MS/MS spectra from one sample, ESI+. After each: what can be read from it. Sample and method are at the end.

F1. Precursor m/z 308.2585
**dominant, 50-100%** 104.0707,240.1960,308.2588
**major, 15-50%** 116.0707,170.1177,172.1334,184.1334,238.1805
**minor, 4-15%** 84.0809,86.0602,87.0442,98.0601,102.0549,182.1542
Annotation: Composition C19H34NO2+; not identified further. It comes off at 7.1 min.
Peak assignments: 84.0809 C5H10N+; 86.0602 C4H8NO+; 87.0442 C4H7O2+; 98.0601 C5H8NO+; 102.0549 C4H8NO2+; 104.0707 C4H10NO2+; 116.0707 C5H10NO2+; 170.1177 C9H16NO2+; 172.1334 C9H18NO2+; 182.1542 C11H20NO+; 184.1334 C10H18NO2+; 238.1805 C14H24NO2+ (C5H10 lost); 240.1960 C14H26NO2+ (C5H8 lost); 308.2588 C19H34NO2+ (precursor)

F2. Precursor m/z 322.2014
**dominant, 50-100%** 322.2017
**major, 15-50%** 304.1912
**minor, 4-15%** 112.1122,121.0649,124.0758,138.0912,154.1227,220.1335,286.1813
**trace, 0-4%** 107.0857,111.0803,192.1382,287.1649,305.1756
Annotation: Composition C18H28NO4+; not identified further. It comes off at 7.1 min.
Peak assignments: 107.0857 C8H11+; 111.0803 C7H11O+; 112.1122 C7H14N+; 121.0649 C8H9O+; 124.0758 C7H10NO+; 138.0912 C8H12NO+; 154.1227 C9H16NO+; 192.1382 C12H18NO+; 220.1335 C13H18NO2+; 287.1649 C18H23O3+ (H2O + NH3 lost); 304.1912 C18H26NO3+ (H2O lost); 305.1756 C18H25O4+ (NH3 lost); 322.2017 C18H28NO4+ (precursor)

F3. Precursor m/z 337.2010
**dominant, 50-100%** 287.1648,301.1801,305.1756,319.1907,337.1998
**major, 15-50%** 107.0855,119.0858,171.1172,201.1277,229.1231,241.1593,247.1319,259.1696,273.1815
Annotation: Composition C19H29O5+; not identified further. It comes off at 7.1 min.
Peak assignments: 107.0855 C8H11+; 119.0858 C9H11+; 171.1172 C13H15+; 201.1277 C14H17O+; 241.1593 C17H21O+ (C2H8O4 lost); 259.1696 C17H23O2+ (C2H6O3 lost); 287.1648 C18H23O3+ (CH6O2 lost); 301.1801 C19H25O3+ (2 H2O lost); 305.1756 C18H25O4+ (CH4O lost); 319.1907 C19H27O4+ (H2O lost); 337.1998 C19H29O5+ (precursor)

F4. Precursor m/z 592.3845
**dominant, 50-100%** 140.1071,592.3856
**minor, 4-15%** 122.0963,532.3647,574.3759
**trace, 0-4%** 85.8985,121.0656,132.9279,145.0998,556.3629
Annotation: Composition C33H54NO8+; not identified further. It comes off at 7.1 min.
Peak assignments: 122.0963 C8H12N+; 140.1071 C8H14NO+; 532.3647 C31H50NO6+ (C2H4O2 lost); 592.3856 C33H54NO8+ (precursor)

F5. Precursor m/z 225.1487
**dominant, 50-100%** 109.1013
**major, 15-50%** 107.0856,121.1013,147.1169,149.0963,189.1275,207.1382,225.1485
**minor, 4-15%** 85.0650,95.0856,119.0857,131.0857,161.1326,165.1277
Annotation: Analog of 7-methylidene-10-oxo-4-propan-2-ylundec-5-enoic acid (C=C(C=CC(CCC(=O)O)C(C)C)CCC(C)=O); mass difference -28.0313, -C2H4. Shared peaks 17, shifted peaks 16. That gives C13H20O3 ([M+H]+). Treat the relationship as a lead only. It comes off at 7.1 min.
Peak assignments: 85.0650 C5H9O+; 95.0856 C7H11+; 107.0856 C8H11+; 109.1013 C8H13+; 119.0857 C9H11+; 121.1013 C9H13+; 131.0857 C10H11+ (C3H10O3 lost); 147.1169 C11H15+ (C2H6O3 lost); 149.0963 C10H13O+ (C3H8O2 lost); 161.1326 C12H17+ (CH2O2 + H2O lost); 165.1277 C11H17O+ (C2H4O2 lost); 189.1275 C13H17O+ (2 H2O lost); 207.1382 C13H19O2+ (H2O lost); 225.1485 C13H21O3+ (precursor)

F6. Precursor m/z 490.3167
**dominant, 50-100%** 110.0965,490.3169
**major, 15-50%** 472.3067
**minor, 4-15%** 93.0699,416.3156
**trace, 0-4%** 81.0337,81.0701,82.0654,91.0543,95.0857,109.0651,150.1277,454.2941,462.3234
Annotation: Composition C28H44NO6+; not identified further. It comes off at 7.1 min.
Peak assignments: 93.0699 C7H9+; 110.0965 C7H12N+; 416.3156 C26H42NO3+ (C2H2O3 lost); 472.3067 C28H42NO5+ (H2O lost); 490.3169 C28H44NO6+ (precursor)

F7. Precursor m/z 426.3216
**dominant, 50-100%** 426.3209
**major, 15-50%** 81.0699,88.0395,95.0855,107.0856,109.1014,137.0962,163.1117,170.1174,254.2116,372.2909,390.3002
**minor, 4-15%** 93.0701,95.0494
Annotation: Composition C24H44NO5+; not identified further. It comes off at 7.2 min.
Peak assignments: 81.0699 C6H9+; 88.0395 C3H6NO2+; 93.0701 C7H9+; 95.0494 C6H7O+; 95.0855 C7H11+; 107.0856 C8H11+; 109.1014 C8H13+; 137.0962 C9H13O+; 163.1117 C11H15O+; 170.1174 C9H16NO2+; 254.2116 C15H28NO2+; 372.2909 C24H38NO2+ (3 H2O lost); 390.3002 C24H40NO3+ (2 H2O lost); 426.3209 C24H44NO5+ (precursor)

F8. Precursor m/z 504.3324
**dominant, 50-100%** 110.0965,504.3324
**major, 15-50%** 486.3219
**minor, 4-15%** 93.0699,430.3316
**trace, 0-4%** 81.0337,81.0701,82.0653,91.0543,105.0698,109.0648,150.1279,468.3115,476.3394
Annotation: Composition C29H46NO6+; not identified further. It comes off at 7.3 min.
Peak assignments: 93.0699 C7H9+; 110.0965 C7H12N+; 430.3316 C27H44NO3+ (C2H2O3 lost); 486.3219 C29H44NO5+ (H2O lost); 504.3324 C29H46NO6+ (precursor)

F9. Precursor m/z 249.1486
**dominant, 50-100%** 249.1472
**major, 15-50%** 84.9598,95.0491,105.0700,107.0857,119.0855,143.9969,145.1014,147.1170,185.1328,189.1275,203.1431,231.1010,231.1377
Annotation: Composition C15H21O3+; not identified further. It comes off at 7.3 min.
Peak assignments: 95.0491 C6H7O+; 105.0700 C8H9+; 107.0857 C8H11+; 119.0855 C9H11+; 145.1014 C11H13+; 147.1170 C11H15+; 185.1328 C14H17+ (CH2O2 + H2O lost); 189.1275 C13H17O+ (C2H4O2 lost); 203.1431 C14H19O+ (CH2O2 lost); 231.1377 C15H19O2+ (H2O lost); 249.1472 C15H21O3+ (precursor)

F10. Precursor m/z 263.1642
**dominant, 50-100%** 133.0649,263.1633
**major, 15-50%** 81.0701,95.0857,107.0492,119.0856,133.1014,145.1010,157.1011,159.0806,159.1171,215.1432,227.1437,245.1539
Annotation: Composition C16H23O3+; not identified further. It comes off at 7.3 min.
Peak assignments: 81.0701 C6H9+; 95.0857 C7H11+; 107.0492 C7H7O+; 119.0856 C9H11+; 133.0649 C9H9O+; 133.1014 C10H13+; 145.1010 C11H13+; 157.1011 C12H13+; 159.0806 C11H11O+; 159.1171 C12H15+; 215.1432 C15H19O+ (CH4O2 lost); 227.1437 C16H19O+ (2 H2O lost); 245.1539 C16H21O2+ (H2O lost); 263.1633 C16H23O3+ (precursor)

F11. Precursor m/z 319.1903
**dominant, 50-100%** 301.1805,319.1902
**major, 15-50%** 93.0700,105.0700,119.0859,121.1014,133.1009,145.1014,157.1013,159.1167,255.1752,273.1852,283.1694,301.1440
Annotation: Level 3: related to the [M+H]+ ion of parthenolide, C=C1C(=O)OC2C1CCC(C)=CCCC1(C)OC21, with +C4H6O (+70.0419 Da). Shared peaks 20, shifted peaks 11. So [M+H]+ of C19H26O4. The link is tentative. It comes off at 7.3 min.
Peak assignments: 93.0700 C7H9+; 105.0700 C8H9+; 119.0859 C9H11+; 121.1014 C9H13+; 133.1009 C10H13+; 145.1014 C11H13+; 157.1013 C12H13+; 159.1167 C12H15+; 255.1752 C18H23O+ (CH2O2 + H2O lost); 273.1852 C18H25O2+ (CH2O2 lost); 283.1694 C19H23O2+ (2 H2O lost); 301.1805 C19H25O3+ (H2O lost); 319.1902 C19H27O4+ (precursor)

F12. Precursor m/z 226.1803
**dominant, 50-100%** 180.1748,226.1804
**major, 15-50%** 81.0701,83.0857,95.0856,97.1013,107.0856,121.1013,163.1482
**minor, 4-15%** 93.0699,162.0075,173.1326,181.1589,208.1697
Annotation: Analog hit: Brassylic acid | O=C(O)CCCCCCCCCCCC(=O)O | [M+H-H2O]+ | delta -0.9840 | +HN -O. 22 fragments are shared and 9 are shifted. Ion formula C13H24NO2+. Likely change: O replaced by NH (such as acid to amide). The formula is firmer than the structure. It comes off at 7.4 min.
Peak assignments: 81.0701 C6H9+; 83.0857 C6H11+; 93.0699 C7H9+; 95.0856 C7H11+; 97.1013 C7H13+; 107.0856 C8H11+; 121.1013 C9H13+; 163.1482 C12H19+ (CH5NO2 lost); 173.1326 C13H17+ (2 H2O + NH3 lost); 180.1748 C12H22N+ (CH2O2 lost); 181.1589 C12H21O+ (CH3NO lost); 208.1697 C13H22NO+ (H2O lost); 226.1804 C13H24NO2+ (precursor)

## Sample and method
Source given for the study: environmental samples
Mass spectrometer: Q Exactive
Sample: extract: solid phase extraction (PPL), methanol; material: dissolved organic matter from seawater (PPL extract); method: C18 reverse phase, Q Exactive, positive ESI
Title: Lab ETNP 2017 and 2018
